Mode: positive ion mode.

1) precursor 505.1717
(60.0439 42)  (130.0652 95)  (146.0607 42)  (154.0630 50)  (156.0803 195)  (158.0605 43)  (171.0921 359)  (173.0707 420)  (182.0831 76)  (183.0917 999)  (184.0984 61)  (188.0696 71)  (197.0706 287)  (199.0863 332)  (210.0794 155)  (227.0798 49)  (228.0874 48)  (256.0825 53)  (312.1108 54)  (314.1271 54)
C26H25N4O7+; most likely C26H24N4O7 as [M+H]+. No structure assigned. Class: Carboxylic acids and derivatives. RT 6.6 min.
Fragment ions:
  60.0439 = C2H6NO+
  130.0652 = C9H8N+
  146.0607 = C9H8NO+
  156.0803 = C11H10N+
  158.0605 = C10H8NO+
  171.0921 = C11H11N2+
  173.0707 = C10H9N2O+
  183.0917 = C12H11N2+
  188.0696 = C11H10NO2+
  197.0706 = C12H9N2O+
  199.0863 = C12H11N2O+
  210.0794 = C13H10N2O+•
  228.0874 = C10H14NO5+
  256.0825 = C11H14NO6+
  314.1271 = C20H16N3O+
Candidates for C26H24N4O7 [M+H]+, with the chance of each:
  Tryptoquialanine B, CC(=O)OC(C)c1nc2ccccc2c(=O)n1C1CC2(OC1=O)c1ccccc1N1C(=O)C(C)N(O)C12, p=0.18
  CC(=O)ON1C(C)C(=O)N2c3ccccc3C3(CC(n4c(C(C)O)nc5ccccc5c4=O)C(=O)O3)C21 (in silico), p=0.08
  not listed, p=0.74

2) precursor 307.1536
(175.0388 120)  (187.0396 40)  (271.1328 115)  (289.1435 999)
C17H23O5+; most likely C17H22O5 as [M+H]+. No structure assigned. RT 6.6 min.
Fragment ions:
  175.0388 = C10H7O3+
  271.1328 = C17H19O3+
  289.1435 = C17H21O4+

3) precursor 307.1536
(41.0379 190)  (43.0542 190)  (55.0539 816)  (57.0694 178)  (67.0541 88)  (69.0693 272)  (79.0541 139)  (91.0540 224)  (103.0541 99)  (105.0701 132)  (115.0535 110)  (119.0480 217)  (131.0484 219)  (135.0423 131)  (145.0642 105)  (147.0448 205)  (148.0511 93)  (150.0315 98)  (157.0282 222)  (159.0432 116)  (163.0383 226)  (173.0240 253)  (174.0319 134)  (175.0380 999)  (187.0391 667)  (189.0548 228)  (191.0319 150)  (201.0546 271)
C17H23O5+; most likely C17H22O5 as [M+H]+. No structure assigned. RT 6.6 min.
Fragment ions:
  41.0379 = C3H5+
  43.0542 = C3H7+
  55.0539 = C4H7+
  57.0694 = C4H9+
  67.0541 = C5H7+
  69.0693 = C5H9+
  79.0541 = C6H7+
  91.0540 = C7H7+
  103.0541 = C8H7+
  105.0701 = C8H9+
  115.0535 = C9H7+
  131.0484 = C9H7O+
  145.0642 = C10H9O+
  147.0448 = C9H7O2+
  159.0432 = C10H7O2+
  163.0383 = C9H7O3+
  174.0319 = C10H6O3+•
  175.0380 = C10H7O3+
  189.0548 = C11H9O3+
Candidates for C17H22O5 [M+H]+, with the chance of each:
  CCCCCCCC1CC2=CC(=O)C(C(=O)O)=C(O)C2=CO1, p=0.15
  not listed, p=0.85

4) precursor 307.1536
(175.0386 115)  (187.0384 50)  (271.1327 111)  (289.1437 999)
C17H23O5+; most likely C17H22O5 as [M+H]+. No structure assigned. RT 6.6 min.
Fragment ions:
  175.0386 = C10H7O3+
  271.1327 = C17H19O3+
  289.1437 = C17H21O4+

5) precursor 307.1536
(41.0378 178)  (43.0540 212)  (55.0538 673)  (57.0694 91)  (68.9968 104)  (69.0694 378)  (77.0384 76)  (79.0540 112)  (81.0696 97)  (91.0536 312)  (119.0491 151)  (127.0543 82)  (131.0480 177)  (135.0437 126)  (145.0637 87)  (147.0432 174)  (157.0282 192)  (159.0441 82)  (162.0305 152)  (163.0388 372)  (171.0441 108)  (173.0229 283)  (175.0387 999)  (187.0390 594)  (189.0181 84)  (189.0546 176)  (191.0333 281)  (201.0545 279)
C17H23O5+; most likely C17H22O5 as [M+H]+. No structure assigned. RT 6.6 min.
Fragment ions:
  41.0378 = C3H5+
  43.0540 = C3H7+
  55.0538 = C4H7+
  57.0694 = C4H9+
  68.9968 = C3HO2+
  69.0694 = C5H9+
  77.0384 = C6H5+
  79.0540 = C6H7+
  81.0696 = C6H9+
  91.0536 = C7H7+
  119.0491 = C8H7O+
  127.0543 = C10H7+
  131.0480 = C9H7O+
  135.0437 = C8H7O2+
  145.0637 = C10H9O+
  147.0432 = C9H7O2+
  159.0441 = C10H7O2+
  162.0305 = C9H6O3+•
  163.0388 = C9H7O3+
  175.0387 = C10H7O3+
  189.0546 = C11H9O3+
  191.0333 = C10H7O4+
Candidates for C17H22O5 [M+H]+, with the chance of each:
  CCCCCCCC1CC2=CC(=O)C(C(=O)O)=C(O)C2=CO1, p=0.15
  not listed, p=0.85

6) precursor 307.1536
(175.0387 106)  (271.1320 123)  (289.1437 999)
C17H23O5+; most likely C17H22O5 as [M+H]+. No structure assigned. RT 6.6 min.
Fragment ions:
  175.0387 = C10H7O3+
  271.1320 = C17H19O3+
  289.1437 = C17H21O4+

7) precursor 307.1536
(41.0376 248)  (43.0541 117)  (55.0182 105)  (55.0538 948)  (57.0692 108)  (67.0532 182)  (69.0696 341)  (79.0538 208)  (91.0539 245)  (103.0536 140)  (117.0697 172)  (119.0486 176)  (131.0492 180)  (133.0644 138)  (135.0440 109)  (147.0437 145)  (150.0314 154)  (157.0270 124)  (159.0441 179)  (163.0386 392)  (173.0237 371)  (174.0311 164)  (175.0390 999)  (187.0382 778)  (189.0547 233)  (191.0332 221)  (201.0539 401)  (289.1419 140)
C17H23O5+; most likely C17H22O5 as [M+H]+. No structure assigned. RT 6.6 min.
Fragment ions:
  41.0376 = C3H5+
  43.0541 = C3H7+
  55.0182 = C3H3O+
  55.0538 = C4H7+
  57.0692 = C4H9+
  67.0532 = C5H7+
  69.0696 = C5H9+
  79.0538 = C6H7+
  91.0539 = C7H7+
  103.0536 = C8H7+
  117.0697 = C9H9+
  119.0486 = C8H7O+
  131.0492 = C9H7O+
  133.0644 = C9H9O+
  135.0440 = C8H7O2+
  147.0437 = C9H7O2+
  150.0314 = C8H6O3+•
  159.0441 = C10H7O2+
  163.0386 = C9H7O3+
  174.0311 = C10H6O3+•
  175.0390 = C10H7O3+
  189.0547 = C11H9O3+
  191.0332 = C10H7O4+
  289.1419 = C17H21O4+
Candidates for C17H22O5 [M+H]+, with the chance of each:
  CCCCCCCC1CC2=CC(=O)C(C(=O)O)=C(O)C2=CO1, p=0.15
  not listed, p=0.85

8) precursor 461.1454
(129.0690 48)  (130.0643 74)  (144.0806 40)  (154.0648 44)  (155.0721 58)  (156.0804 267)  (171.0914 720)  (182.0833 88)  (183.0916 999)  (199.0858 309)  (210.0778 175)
Ion formula C24H21N4O6+; adduct and structure open. Class: Carboxylic acids and derivatives. RT 6.7 min.
Fragment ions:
  129.0690 = C10H9+
  130.0643 = C9H8N+
  144.0806 = C10H10N+
  154.0648 = C11H8N+
  156.0804 = C11H10N+
  171.0914 = C11H11N2+
  183.0916 = C12H11N2+
  199.0858 = C12H11N2O+
  210.0778 = C13H10N2O+•

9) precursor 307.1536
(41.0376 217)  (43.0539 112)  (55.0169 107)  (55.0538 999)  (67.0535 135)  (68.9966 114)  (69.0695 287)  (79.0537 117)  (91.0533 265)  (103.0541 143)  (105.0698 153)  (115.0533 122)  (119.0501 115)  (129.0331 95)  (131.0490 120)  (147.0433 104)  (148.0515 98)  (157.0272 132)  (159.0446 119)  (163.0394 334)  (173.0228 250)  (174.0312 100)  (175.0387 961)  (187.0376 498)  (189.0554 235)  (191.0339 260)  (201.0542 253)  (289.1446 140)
C17H23O5+; most likely C17H22O5 as [M+H]+. No structure assigned. RT 6.7 min.
Fragment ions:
  41.0376 = C3H5+
  43.0539 = C3H7+
  55.0169 = C3H3O+
  55.0538 = C4H7+
  67.0535 = C5H7+
  68.9966 = C3HO2+
  69.0695 = C5H9+
  79.0537 = C6H7+
  91.0533 = C7H7+
  103.0541 = C8H7+
  105.0698 = C8H9+
  115.0533 = C9H7+
  129.0331 = C9H5O+
  131.0490 = C9H7O+
  147.0433 = C9H7O2+
  159.0446 = C10H7O2+
  163.0394 = C9H7O3+
  174.0312 = C10H6O3+•
  175.0387 = C10H7O3+
  189.0554 = C11H9O3+
  191.0339 = C10H7O4+
Candidates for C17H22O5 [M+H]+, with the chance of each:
  CCCCCCCC1CC2=CC(=O)C(C(=O)O)=C(O)C2=CO1, p=0.15
  not listed, p=0.85

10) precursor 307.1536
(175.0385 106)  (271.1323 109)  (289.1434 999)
C17H23O5+; most likely C17H22O5 as [M+H]+. No structure assigned. RT 6.7 min.
Fragment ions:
  175.0385 = C10H7O3+
  271.1323 = C17H19O3+
  289.1434 = C17H21O4+

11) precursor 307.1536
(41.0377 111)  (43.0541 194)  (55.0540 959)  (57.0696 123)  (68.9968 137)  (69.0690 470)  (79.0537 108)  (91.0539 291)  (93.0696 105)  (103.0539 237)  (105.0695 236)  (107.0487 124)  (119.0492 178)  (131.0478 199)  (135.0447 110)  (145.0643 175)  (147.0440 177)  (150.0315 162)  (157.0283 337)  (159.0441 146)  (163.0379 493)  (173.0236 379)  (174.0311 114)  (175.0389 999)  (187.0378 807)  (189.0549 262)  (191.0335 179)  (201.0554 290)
C17H23O5+; most likely C17H22O5 as [M+H]+. No structure assigned. RT 6.7 min.
Fragment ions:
  41.0377 = C3H5+
  43.0541 = C3H7+
  55.0540 = C4H7+
  57.0696 = C4H9+
  68.9968 = C3HO2+
  69.0690 = C5H9+
  79.0537 = C6H7+
  91.0539 = C7H7+
  93.0696 = C7H9+
  103.0539 = C8H7+
  105.0695 = C8H9+
  107.0487 = C7H7O+
  119.0492 = C8H7O+
  135.0447 = C8H7O2+
  145.0643 = C10H9O+
  147.0440 = C9H7O2+
  150.0315 = C8H6O3+•
  159.0441 = C10H7O2+
  163.0379 = C9H7O3+
  174.0311 = C10H6O3+•
  175.0389 = C10H7O3+
  189.0549 = C11H9O3+
  191.0335 = C10H7O4+
Candidates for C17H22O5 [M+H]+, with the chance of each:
  CCCCCCCC1CC2=CC(=O)C(C(=O)O)=C(O)C2=CO1, p=0.15
  not listed, p=0.85

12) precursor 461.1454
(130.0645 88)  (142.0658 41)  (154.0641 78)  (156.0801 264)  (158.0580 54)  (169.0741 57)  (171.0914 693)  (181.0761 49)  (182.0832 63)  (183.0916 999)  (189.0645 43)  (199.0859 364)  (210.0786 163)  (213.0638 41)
Ion formula C24H21N4O6+; adduct and structure open. Class: Carboxylic acids and derivatives. RT 6.7 min.
Fragment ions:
  130.0645 = C9H8N+
  142.0658 = C10H8N+
  154.0641 = C11H8N+
  156.0801 = C11H10N+
  171.0914 = C11H11N2+
  181.0761 = C12H9N2+
  183.0916 = C12H11N2+
  199.0859 = C12H11N2O+
  210.0786 = C13H10N2O+•

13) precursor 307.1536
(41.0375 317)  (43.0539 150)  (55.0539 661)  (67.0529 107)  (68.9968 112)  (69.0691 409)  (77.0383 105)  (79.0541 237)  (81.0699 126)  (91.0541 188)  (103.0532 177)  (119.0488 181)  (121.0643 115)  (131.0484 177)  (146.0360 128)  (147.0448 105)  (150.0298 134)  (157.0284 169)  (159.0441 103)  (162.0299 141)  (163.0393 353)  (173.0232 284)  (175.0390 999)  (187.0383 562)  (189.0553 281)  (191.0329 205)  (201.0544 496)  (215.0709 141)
C17H23O5+; most likely C17H22O5 as [M+H]+. No structure assigned. RT 6.7 min.
Fragment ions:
  41.0375 = C3H5+
  43.0539 = C3H7+
  55.0539 = C4H7+
  68.9968 = C3HO2+
  69.0691 = C5H9+
  77.0383 = C6H5+
  79.0541 = C6H7+
  81.0699 = C6H9+
  91.0541 = C7H7+
  103.0532 = C8H7+
  119.0488 = C8H7O+
  121.0643 = C8H9O+
  131.0484 = C9H7O+
  146.0360 = C9H6O2+•
  147.0448 = C9H7O2+
  159.0441 = C10H7O2+
  163.0393 = C9H7O3+
  175.0390 = C10H7O3+
  189.0553 = C11H9O3+
  191.0329 = C10H7O4+
Candidates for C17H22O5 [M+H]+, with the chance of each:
  CCCCCCCC1CC2=CC(=O)C(C(=O)O)=C(O)C2=CO1, p=0.15
  not listed, p=0.85

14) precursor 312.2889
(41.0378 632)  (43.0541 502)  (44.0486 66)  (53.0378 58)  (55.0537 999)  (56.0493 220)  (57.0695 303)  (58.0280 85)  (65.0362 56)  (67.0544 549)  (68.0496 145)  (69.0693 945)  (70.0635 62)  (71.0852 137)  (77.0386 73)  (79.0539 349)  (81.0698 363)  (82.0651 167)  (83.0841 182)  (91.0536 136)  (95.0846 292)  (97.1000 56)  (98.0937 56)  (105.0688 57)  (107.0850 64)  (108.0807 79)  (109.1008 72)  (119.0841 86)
C19H38NO2+; most likely C19H37NO2 as [M+H]+. No structure assigned. RT 6.7 min.
Fragment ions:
  41.0378 = C3H5+
  43.0541 = C3H7+
  44.0486 = C2H6N+
  53.0378 = C4H5+
  55.0537 = C4H7+
  56.0493 = C3H6N+
  57.0695 = C4H9+
  58.0280 = C2H4NO+
  67.0544 = C5H7+
  68.0496 = C4H6N+
  69.0693 = C5H9+
  71.0852 = C5H11+
  77.0386 = C6H5+
  79.0539 = C6H7+
  81.0698 = C6H9+
  82.0651 = C5H8N+
  91.0536 = C7H7+
  95.0846 = C7H11+
  105.0688 = C8H9+
  107.0850 = C8H11+
  108.0807 = C7H10N+
  109.1008 = C8H13+

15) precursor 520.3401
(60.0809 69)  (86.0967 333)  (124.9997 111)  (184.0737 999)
Lipid: LPC 18:2 (C26H50NO7P, [M+H]+). Double-bond position and branching are not determined. RT 6.8 min.
Fragment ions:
  60.0809 = C3H10N+
  86.0967 = C5H12N+
  124.9997 = C2H6O4P+
  184.0737 = C5H15NO4P+

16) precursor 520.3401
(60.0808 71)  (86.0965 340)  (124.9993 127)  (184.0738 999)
C26H50NO7P, seen as [M+H]+: LPC 18:2. The chain is known only by its carbons and double bonds. (lysophosphatidylcholine). RT 6.8 min.
Fragment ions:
  86.0965 = C5H12N+
  124.9993 = C2H6O4P+
  184.0738 = C5H15NO4P+

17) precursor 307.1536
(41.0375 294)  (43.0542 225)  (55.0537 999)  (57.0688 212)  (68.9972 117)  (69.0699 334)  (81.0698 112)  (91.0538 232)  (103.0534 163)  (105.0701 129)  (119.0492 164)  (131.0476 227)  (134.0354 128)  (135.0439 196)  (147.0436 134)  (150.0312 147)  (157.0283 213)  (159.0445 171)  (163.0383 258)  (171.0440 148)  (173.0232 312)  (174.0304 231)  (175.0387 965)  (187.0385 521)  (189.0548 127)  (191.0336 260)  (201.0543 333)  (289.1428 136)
C17H23O5+; most likely C17H22O5 as [M+H]+. No structure assigned. RT 6.8 min.
Fragment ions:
  43.0542 = C3H7+
  55.0537 = C4H7+
  68.9972 = C3HO2+
  69.0699 = C5H9+
  81.0698 = C6H9+
  91.0538 = C7H7+
  103.0534 = C8H7+
  105.0701 = C8H9+
  119.0492 = C8H7O+
  134.0354 = C8H6O2+•
  135.0439 = C8H7O2+
  147.0436 = C9H7O2+
  150.0312 = C8H6O3+•
  159.0445 = C10H7O2+
  163.0383 = C9H7O3+
  174.0304 = C10H6O3+•
  175.0387 = C10H7O3+
  189.0548 = C11H9O3+
  191.0336 = C10H7O4+
  289.1428 = C17H21O4+
Candidates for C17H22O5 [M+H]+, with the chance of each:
  CCCCCCCC1CC2=CC(=O)C(C(=O)O)=C(O)C2=CO1, p=0.15
  not listed, p=0.85

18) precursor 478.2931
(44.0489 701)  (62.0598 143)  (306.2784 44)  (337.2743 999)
LPE 18:2, C23H44NO7P, [M+H]+; lysophosphatidylethanolamine by its class-specific fragments. Double-bond position and branching are not determined. RT 6.8 min.
Fragment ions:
  44.0489 = C2H6N+
  62.0598 = C2H8NO+
  306.2784 = C20H36NO+
  337.2743 = C21H37O3+

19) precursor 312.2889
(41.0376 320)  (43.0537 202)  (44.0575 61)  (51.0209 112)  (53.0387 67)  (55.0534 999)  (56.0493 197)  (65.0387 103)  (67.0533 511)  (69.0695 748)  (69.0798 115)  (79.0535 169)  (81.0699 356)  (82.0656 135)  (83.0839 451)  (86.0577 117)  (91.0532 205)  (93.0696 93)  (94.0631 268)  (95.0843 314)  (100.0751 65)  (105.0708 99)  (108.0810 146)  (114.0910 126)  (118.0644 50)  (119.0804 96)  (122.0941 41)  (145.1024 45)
C19H38NO2+; most likely C19H37NO2 as [M+H]+. No structure assigned. RT 6.8 min.
Fragment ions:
  41.0376 = C3H5+
  43.0537 = C3H7+
  53.0387 = C4H5+
  55.0534 = C4H7+
  56.0493 = C3H6N+
  65.0387 = C5H5+
  67.0533 = C5H7+
  69.0695 = C5H9+
  79.0535 = C6H7+
  81.0699 = C6H9+
  82.0656 = C5H8N+
  91.0532 = C7H7+
  93.0696 = C7H9+
  100.0751 = C5H10NO+
  108.0810 = C7H10N+
  114.0910 = C6H12NO+

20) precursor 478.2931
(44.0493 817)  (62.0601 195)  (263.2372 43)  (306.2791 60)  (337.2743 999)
Lipid: LPE 18:2 (C23H44NO7P, [M+H]+). Double-bond position and branching are not determined. RT 6.8 min.
Fragment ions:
  44.0493 = C2H6N+
  62.0601 = C2H8NO+
  263.2372 = C18H31O+
  306.2791 = C20H36NO+
  337.2743 = C21H37O3+

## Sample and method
Species: Penicillium atrosanguineum
Mass spectrometer: 6545 Q-TOF LC/MS
Preparation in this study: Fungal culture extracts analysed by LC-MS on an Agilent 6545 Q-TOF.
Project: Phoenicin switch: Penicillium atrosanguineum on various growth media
